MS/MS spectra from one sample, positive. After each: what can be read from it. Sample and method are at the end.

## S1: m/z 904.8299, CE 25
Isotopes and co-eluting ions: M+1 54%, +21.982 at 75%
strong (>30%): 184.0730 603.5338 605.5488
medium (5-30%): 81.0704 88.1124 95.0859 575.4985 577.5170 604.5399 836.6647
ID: The ion is best explained as C57H110NO6+. Retention 757 s.

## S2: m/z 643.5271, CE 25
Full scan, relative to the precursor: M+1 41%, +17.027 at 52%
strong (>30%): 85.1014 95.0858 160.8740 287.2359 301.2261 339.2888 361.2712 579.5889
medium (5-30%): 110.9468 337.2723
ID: Best ion formula, uncertain: C39H72NaO5+. Retention 757 s.

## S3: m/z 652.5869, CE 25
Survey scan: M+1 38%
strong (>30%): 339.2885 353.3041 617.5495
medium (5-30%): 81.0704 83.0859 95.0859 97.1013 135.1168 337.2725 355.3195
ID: Fragments: 617.5495 C40H73O4+, 353.3041 C22H41O3+, 339.2885 C21H39O3+, 95.0859 C7H11+. [M+NH4]+ of DG 18:1_19:1, C40H74O5 (rule-based lipid annotation). Retention 757 s.

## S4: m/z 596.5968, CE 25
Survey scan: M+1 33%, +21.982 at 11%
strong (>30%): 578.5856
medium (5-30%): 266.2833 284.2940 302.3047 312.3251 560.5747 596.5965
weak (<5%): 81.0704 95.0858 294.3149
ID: [M+H]+ of Cer 38:0;O2, C38H77NO3; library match, given at the level the spectrum supports. Retention 756 s.

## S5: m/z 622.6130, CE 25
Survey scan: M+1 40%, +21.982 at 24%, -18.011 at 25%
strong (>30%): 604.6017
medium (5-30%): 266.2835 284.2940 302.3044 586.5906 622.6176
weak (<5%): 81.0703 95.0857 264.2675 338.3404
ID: Likely formula C40H79NO3 ([M+H]+, ion C40H80NO3+). (p = 0.98). Retention 757 s.

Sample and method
Acquired on: Thermo Q Exactive Plus Orbitrap
Study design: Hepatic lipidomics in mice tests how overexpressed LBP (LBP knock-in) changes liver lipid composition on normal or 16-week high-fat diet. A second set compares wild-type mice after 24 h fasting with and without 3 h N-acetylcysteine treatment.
Method: positive mode, reversed phase C18
Run type: pooled QC
This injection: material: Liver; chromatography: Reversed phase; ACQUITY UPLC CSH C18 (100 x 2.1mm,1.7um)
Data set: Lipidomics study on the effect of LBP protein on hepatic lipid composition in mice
